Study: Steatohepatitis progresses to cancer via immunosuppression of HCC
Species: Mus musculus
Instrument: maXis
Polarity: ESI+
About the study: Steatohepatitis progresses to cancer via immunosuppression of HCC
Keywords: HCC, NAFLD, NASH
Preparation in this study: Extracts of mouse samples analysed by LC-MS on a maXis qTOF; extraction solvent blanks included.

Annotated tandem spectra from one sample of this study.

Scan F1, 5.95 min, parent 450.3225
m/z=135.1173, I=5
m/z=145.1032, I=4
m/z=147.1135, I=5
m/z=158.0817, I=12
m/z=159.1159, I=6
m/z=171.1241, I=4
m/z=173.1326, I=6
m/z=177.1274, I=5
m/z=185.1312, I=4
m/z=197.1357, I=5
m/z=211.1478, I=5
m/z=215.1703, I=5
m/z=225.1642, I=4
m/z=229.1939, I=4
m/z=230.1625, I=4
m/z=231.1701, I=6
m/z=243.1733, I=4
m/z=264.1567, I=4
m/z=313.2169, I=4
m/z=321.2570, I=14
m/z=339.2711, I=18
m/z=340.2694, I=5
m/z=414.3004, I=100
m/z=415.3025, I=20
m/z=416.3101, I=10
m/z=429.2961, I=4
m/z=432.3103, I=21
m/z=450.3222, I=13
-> [M+H]+ of C26H43NO5: Glycoursodeoxycholic acid, CC(CCC(=O)NCC(=O)O)C1CCC2C3C(O)CC4CC(O)CCC4(C)C3CCC12C, or an isomer much like it. Confidence 0.92.
Assigned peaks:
- 450.3222 C26H44NO5+ precursor
- 432.3103 C26H42NO4+ (H2O lost)
- 414.3004 C26H40NO3+ (2 H2O lost)
- 321.2570 C24H33+
- 243.1733 C17H23O+
- 229.1939 C17H25+
- 211.1478 C16H19+
- 177.1274 C12H17O+
- 173.1326 C13H17+
- 159.1159 C12H15+
- 158.0817 C7H12NO3+
- 135.1173 C10H15+

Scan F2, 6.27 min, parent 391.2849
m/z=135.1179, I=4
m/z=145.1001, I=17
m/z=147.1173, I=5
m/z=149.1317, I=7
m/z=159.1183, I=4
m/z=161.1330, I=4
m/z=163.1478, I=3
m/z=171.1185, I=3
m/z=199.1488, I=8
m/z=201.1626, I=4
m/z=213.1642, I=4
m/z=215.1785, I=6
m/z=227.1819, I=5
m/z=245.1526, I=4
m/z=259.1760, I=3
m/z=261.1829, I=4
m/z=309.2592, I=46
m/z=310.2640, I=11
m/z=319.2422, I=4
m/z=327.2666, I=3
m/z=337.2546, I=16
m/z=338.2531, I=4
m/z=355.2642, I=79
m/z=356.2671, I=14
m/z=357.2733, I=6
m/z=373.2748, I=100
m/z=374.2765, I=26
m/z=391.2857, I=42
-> Formula C24H38O4, ion [M+H]+. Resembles 12-Ketolithocholic acid (CC(CCC(=O)O)C1CCC2C3CCC4CC(O)CCC4(C)C3CC(=O)C12C) but not peak for peak; possibly an isomer.
Assigned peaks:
- 391.2857 C24H39O4+ precursor
- 373.2748 C24H37O3+ (H2O lost)
- 355.2642 C24H35O2+ (2 H2O lost)
- 327.2666 C23H35O+ (CH2O2 + H2O lost)
- 319.2422 C24H31+ (H8O4 lost)
- 309.2592 C23H33+ (CH6O4 lost)
- 261.1829 C17H25O2+
- 245.1526 C16H21O2+
- 215.1785 C16H23+
- 213.1642 C16H21+
- 201.1626 C15H21+
- 199.1488 C15H19+
- 163.1478 C12H19+
- 161.1330 C12H17+
- 149.1317 C11H17+
- 145.1001 C11H13+

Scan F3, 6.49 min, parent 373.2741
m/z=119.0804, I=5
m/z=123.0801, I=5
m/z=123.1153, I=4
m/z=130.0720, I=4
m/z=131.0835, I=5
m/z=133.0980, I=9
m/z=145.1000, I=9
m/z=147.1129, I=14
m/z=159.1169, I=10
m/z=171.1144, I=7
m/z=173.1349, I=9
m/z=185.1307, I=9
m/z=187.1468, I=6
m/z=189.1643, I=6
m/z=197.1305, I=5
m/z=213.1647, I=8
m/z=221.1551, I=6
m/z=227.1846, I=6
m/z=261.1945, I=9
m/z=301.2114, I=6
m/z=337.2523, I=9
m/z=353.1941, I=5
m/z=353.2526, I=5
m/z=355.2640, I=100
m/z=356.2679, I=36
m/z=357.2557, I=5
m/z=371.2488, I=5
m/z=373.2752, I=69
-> Composition C24H37O3+; not identified further. Likely class: Steroids and steroid derivatives. Confidence 1.00.
Candidates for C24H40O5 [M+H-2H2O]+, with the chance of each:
- cholic acid, CC(CCC(=O)O)C1CCC2C3C(O)CC4CC(O)CCC4(C)C3CC(O)C12C (7%)
- 1,3,12-Trihydroxycholan-24-oic acid, CC(CCC(=O)O)C1CCC2C3CCC4CC(O)CC(O)C4(C)C3CC(O)C12C (3%)
- something else (90%)
Assigned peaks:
- 373.2752 C24H37O3+ precursor
- 355.2640 C24H35O2+ (H2O lost)
- 337.2523 C24H33O+ (2 H2O lost)
- 213.1647 C16H21+
- 189.1643 C14H21+
- 187.1468 C14H19+
- 185.1307 C14H17+
- 159.1169 C12H15+
- 145.1000 C11H13+
- 123.0801 C8H11O+

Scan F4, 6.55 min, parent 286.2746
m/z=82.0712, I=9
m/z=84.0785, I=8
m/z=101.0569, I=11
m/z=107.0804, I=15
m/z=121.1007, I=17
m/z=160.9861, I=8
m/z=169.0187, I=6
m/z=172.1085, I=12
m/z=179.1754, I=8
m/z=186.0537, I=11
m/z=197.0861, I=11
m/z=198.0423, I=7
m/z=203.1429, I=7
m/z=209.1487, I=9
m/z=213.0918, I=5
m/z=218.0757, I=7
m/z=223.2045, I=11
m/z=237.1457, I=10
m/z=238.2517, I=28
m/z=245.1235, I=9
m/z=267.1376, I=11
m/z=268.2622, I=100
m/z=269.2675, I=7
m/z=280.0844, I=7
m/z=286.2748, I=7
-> Ion C17H36NO2+, likely [M+H]+ of C17H35NO2; structure open. Confidence 0.92.
Assigned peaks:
- 286.2748 C17H36NO2+ precursor
- 268.2622 C17H34NO+ (H2O lost)
- 238.2517 C16H32N+ (CH4O2 lost)
- 223.2045 C15H27O+ (C2H9NO lost)
- 121.1007 C9H13+

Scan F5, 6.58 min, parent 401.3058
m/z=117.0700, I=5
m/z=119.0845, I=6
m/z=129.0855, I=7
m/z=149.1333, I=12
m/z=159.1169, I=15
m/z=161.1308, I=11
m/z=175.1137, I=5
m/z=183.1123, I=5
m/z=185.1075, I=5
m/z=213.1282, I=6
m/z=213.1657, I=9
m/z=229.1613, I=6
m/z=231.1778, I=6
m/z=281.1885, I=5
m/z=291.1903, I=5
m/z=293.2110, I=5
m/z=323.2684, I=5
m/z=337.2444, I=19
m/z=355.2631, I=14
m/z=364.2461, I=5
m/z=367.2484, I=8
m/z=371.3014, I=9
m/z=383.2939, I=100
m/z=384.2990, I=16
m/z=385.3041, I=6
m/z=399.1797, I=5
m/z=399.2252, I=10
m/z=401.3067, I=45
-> Composition C26H41O3+; not identified further. Likely class: Steroids and steroid derivatives. Confidence 0.99.
Assigned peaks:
- 401.3067 C26H41O3+ precursor
- 383.2939 C26H39O2+ (H2O lost)
- 355.2631 C24H35O2+ (C2H6O lost)
- 293.2110 C18H29O3+
- 213.1282 C15H17O+
- 159.1169 C12H15+
- 149.1333 C11H17+
- 119.0845 C9H11+
- 117.0700 C9H9+

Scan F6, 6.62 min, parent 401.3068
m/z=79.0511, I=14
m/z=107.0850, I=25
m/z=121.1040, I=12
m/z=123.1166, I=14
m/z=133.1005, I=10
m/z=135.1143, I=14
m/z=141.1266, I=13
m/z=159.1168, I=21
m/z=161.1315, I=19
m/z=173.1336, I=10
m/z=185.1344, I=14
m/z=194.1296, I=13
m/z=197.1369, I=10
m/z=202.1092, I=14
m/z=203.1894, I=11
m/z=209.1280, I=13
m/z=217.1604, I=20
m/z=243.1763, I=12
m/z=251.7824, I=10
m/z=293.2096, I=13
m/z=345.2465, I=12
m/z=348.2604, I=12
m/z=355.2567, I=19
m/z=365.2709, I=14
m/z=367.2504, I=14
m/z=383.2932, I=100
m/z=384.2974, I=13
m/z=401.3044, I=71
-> Composition C26H41O3+; not identified further. Confidence 0.96.
Candidates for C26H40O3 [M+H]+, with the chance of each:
- CC(=O)C12CCCCC1CC1C3CC(C)C4(O)CC(=O)CCC4(C)C3CCC12C (14%)
- CC(=O)C1CCCC2CC3C4CC(C)C5(O)CC(=O)CCC5(C)C4CCC3(C)C21 (5%)
- something else (81%)
Assigned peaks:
- 401.3044 C26H41O3+ precursor
- 383.2932 C26H39O2+ (H2O lost)
- 293.2096 C18H29O3+
- 194.1296 C12H18O2+•
- 161.1315 C12H17+
- 159.1168 C12H15+
- 141.1266 C9H17O+
- 133.1005 C10H13+
- 123.1166 C9H15+
- 107.0850 C8H11+

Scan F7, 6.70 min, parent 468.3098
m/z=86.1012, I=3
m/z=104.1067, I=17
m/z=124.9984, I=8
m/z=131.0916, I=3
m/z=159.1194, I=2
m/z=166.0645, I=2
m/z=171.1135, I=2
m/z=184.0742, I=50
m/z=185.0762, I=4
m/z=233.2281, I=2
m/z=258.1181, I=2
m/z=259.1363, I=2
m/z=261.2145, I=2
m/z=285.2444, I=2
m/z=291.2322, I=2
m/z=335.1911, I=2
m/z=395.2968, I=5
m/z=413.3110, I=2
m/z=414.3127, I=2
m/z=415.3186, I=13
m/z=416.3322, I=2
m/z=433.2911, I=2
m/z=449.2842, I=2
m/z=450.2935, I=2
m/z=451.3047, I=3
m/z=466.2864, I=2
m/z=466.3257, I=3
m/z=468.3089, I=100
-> [M+H]+ of LPC 14:0, C22H46NO7P (rule-based lipid annotation). Branching and the place of the chain on the backbone are not determined.
Assigned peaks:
- 468.3089 C22H47NO7P+ precursor
- 124.9984 C2H6O4P+
- 104.1067 C5H14NO+

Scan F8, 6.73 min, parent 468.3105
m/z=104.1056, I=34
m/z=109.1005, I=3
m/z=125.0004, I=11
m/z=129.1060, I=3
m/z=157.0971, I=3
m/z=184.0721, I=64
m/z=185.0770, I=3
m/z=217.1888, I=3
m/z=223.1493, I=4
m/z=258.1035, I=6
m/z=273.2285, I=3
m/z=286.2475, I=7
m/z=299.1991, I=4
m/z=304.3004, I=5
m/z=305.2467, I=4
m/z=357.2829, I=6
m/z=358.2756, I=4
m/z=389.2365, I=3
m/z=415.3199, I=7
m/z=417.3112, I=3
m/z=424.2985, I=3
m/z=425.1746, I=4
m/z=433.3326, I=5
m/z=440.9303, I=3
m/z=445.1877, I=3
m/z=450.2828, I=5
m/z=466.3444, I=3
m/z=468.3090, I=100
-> Lipid: LPC 14:0 (C22H46NO7P, [M+H]+). Branching and the place of the chain on the backbone are not determined.
Assigned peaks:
- 468.3090 C22H47NO7P+ precursor
- 305.2467 C20H33O2+
- 304.3004 C21H38N+
- 299.1991 C13H32O5P+
- 184.0721 C5H15NO4P+
- 125.0004 C2H6O4P+
- 109.1005 C8H13+

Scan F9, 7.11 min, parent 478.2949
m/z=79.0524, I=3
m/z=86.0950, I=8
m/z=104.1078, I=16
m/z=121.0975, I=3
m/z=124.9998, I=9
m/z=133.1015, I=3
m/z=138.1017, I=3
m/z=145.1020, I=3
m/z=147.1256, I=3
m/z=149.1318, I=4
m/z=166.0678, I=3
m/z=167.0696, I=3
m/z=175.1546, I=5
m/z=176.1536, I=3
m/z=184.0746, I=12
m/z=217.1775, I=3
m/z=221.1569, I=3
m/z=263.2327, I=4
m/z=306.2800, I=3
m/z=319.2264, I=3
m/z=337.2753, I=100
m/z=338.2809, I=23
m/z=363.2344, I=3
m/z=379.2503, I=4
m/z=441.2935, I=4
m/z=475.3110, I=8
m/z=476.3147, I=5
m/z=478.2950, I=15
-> Composition C23H45NO7P+; not identified further. Likely class: Glycerophospholipids. Confidence 0.99.
Assigned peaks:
- 478.2950 C23H45NO7P+ precursor
- 337.2753 C21H37O3+
- 184.0746 C12H10NO+
- 124.9998 C2H6O4P+
- 104.1078 C5H14NO+

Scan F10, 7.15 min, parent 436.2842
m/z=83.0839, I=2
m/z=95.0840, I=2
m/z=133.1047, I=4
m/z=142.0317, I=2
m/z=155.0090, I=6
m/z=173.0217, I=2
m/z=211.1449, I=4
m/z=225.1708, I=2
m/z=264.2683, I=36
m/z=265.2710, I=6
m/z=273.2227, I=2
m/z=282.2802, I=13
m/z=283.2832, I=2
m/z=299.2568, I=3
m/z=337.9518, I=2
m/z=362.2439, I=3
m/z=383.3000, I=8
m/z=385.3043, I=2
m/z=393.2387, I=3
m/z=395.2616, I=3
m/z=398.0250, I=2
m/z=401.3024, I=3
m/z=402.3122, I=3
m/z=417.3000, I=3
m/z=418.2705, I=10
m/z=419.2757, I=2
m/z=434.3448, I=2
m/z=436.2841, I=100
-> Composition C21H43NO6P+; not identified further. Confidence 0.99.
Assigned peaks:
- 436.2841 C21H43NO6P+ precursor
- 418.2705 C21H41NO5P+ (H2O lost)
- 393.2387 C19H38O6P+ (C2H5N lost)
- 362.2439 C18H37NO4P+ (C3H6O2 lost)
- 299.2568 C18H35O3+
- 282.2802 C18H36NO+
- 264.2683 C18H34N+
- 211.1449 C9H24O3P+
- 155.0090 C3H8O5P+

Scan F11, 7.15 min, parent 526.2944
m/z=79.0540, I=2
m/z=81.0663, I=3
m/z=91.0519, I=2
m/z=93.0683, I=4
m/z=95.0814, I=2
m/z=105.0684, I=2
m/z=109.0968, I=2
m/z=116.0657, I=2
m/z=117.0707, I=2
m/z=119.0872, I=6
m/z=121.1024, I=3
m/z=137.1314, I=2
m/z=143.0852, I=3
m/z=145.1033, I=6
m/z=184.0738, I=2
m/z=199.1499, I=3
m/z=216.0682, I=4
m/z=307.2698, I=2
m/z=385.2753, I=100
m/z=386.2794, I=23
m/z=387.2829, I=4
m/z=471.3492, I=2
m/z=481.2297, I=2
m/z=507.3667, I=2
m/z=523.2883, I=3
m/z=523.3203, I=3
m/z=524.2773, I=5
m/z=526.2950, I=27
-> lysophosphatidylethanolamine; LPE 22:6; C27H44NO7P; [M+H]+. The chain is known only by its carbons and double bonds.
Assigned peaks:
- 526.2950 C27H45NO7P+ precursor
- 385.2753 C25H37O3+

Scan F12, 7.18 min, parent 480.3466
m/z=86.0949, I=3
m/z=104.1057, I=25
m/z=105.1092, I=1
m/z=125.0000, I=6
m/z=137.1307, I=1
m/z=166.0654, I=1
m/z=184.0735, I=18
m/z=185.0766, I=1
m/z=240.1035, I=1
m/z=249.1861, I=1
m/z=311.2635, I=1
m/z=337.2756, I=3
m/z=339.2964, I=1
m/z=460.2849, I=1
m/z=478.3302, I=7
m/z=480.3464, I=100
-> Ion C24H51NO6P+, likely [M+H]+ of C24H50NO6P; structure open. Likely class: Glycerophospholipids. Confidence 0.98.
Assigned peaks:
- 480.3464 C24H51NO6P+ precursor
- 184.0735 C5H15NO4P+
- 125.0000 C2H6O4P+
- 104.1057 C5H14NO+

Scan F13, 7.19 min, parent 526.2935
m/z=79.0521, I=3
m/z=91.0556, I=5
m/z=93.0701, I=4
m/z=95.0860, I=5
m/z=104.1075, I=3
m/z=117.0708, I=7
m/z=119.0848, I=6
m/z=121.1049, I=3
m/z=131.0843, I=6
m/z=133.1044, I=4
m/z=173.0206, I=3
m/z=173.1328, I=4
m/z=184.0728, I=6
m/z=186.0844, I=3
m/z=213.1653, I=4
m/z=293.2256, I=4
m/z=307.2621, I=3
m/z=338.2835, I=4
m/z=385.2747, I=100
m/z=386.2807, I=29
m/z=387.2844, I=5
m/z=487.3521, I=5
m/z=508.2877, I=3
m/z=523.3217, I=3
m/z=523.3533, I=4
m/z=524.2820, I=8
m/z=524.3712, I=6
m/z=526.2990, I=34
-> Composition C27H45NO7P+; not identified further. Likely class: Glycerophospholipids. Confidence 0.99.
Assigned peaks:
- 385.2747 C25H37O3+
- 184.0728 C5H15NO4P+
- 173.1328 C13H17+
- 131.0843 C10H11+
- 119.0848 C9H11+
- 117.0708 C9H9+
- 95.0860 C7H11+

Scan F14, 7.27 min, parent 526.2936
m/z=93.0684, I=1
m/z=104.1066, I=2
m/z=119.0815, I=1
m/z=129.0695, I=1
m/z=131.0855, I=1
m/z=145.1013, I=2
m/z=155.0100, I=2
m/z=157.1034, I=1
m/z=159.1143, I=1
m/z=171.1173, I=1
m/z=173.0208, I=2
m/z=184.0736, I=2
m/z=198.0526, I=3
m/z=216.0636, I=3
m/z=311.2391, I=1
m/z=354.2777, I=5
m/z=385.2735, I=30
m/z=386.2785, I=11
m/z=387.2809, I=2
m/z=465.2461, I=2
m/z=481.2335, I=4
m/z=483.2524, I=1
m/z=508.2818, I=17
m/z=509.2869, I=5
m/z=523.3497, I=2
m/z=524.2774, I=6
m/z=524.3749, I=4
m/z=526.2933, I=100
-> Composition C27H45NO7P+; not identified further. Likely class: Glycerophospholipids. Confidence 1.00.
Assigned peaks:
- 526.2933 C27H45NO7P+ precursor
- 508.2818 C27H43NO6P+ (H2O lost)
- 483.2524 C25H40O7P+ (C2H5N lost)
- 481.2335 C25H38O7P+ (C2H7N lost)
- 385.2735 C25H37O3+
- 198.0526 C5H13NO5P+
- 184.0736 C5H15NO4P+
- 173.0208 C3H10O6P+
- 155.0100 C3H8O5P+
- 145.1013 C11H13+
- 131.0855 C10H11+
- 129.0695 C10H9+
- 104.1066 C5H14NO+

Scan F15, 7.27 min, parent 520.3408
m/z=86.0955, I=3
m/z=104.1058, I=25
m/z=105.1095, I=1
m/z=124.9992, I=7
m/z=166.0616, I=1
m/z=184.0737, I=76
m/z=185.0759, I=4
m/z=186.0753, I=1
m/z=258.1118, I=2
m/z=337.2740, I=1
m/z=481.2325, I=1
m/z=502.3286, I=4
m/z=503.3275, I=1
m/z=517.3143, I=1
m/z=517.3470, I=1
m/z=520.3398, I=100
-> LPC 18:2, C26H50NO7P, [M+H]+; lysophosphatidylcholine by its class-specific fragments. The chain is known only by its carbons and double bonds.
Assigned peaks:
- 520.3398 C26H51NO7P+ precursor
- 502.3286 C26H49NO6P+ (H2O lost)
- 184.0737 C5H15NO4P+
- 124.9992 C2H6O4P+
- 104.1058 C5H14NO+
- 86.0955 C5H12N+

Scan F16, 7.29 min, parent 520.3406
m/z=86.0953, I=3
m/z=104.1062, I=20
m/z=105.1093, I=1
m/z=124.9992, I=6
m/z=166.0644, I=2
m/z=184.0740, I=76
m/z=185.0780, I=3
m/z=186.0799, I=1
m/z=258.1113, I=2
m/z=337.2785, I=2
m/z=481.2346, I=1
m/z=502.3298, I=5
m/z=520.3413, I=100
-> Fragments are those of a lysophosphatidylcholine. Mass fits LPC 18:2, C26H50NO7P, as [M+H]+. The chain is known only by its carbons and double bonds.
Assigned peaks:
- 520.3413 C26H51NO7P+ precursor
- 502.3298 C26H49NO6P+ (H2O lost)
- 124.9992 C2H6O4P+
- 104.1062 C5H14NO+

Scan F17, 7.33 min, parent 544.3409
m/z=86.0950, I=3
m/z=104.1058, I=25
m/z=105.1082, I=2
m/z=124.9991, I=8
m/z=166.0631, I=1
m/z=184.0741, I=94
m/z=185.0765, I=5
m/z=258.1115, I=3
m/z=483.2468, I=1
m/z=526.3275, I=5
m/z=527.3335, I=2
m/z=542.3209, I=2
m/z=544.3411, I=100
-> [M+H]+ of LPC 20:4, C28H50NO7P (rule-based lipid annotation). Double-bond position and branching are not determined.
Assigned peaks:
- 544.3411 C28H51NO7P+ precursor
- 526.3275 C28H49NO6P+ (H2O lost)
- 124.9991 C2H6O4P+
- 104.1058 C5H14NO+

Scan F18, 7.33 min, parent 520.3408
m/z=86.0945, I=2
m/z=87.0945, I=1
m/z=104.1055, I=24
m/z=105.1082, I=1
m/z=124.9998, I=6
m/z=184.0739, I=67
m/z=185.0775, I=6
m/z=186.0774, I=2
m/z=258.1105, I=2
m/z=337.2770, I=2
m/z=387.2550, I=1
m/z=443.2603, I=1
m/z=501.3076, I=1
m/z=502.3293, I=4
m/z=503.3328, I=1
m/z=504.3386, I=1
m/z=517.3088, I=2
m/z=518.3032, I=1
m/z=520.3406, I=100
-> Level 3: LPC 18:2 | C26H50NO7P | [M+H]+. Double-bond position and branching are not determined.
Assigned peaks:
- 520.3406 C26H51NO7P+ precursor
- 502.3293 C26H49NO6P+ (H2O lost)
- 184.0739 C5H15NO4P+
- 124.9998 C2H6O4P+

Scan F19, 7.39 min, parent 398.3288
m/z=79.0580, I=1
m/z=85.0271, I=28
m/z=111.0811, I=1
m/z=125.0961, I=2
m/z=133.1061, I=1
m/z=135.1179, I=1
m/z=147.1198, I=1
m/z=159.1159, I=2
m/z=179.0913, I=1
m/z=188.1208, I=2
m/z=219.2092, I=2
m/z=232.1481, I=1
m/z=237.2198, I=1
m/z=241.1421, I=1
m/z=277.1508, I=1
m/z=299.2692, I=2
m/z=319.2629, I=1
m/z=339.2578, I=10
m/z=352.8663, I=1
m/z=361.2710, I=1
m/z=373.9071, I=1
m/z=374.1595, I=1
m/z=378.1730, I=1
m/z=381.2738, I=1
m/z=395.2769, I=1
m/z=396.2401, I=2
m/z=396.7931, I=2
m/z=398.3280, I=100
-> Composition C23H44NO4+; not identified further. Likely class: Fatty Acyls. Confidence 0.95.
Assigned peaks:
- 398.3280 C23H44NO4+ precursor
- 319.2629 C21H35O2+ (C2H9NO2 lost)
- 241.1421 C13H21O4+
- 237.2198 C16H29O+
- 219.2092 C16H27+
- 159.1159 C12H15+
- 125.0961 C8H13O+
- 111.0811 C7H11O+
- 85.0271 C4H5O2+

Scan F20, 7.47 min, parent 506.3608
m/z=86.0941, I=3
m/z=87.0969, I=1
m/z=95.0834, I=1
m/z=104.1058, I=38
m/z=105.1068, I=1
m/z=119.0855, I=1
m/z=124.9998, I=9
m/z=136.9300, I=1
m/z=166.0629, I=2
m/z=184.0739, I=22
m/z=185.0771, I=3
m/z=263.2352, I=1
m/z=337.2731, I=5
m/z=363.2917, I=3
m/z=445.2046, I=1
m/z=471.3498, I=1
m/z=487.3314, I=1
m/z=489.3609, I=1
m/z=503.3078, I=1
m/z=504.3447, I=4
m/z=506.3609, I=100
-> [M+H]+ of LPC O-18:2, C26H52NO6P. Confidence 0.91.
Assigned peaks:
- 506.3609 C26H53NO6P+ precursor
- 337.2731 C21H37O3+
- 184.0739 C5H15NO4P+
- 166.0629 C5H13NO3P+
- 124.9998 C2H6O4P+
- 104.1058 C5H14NO+
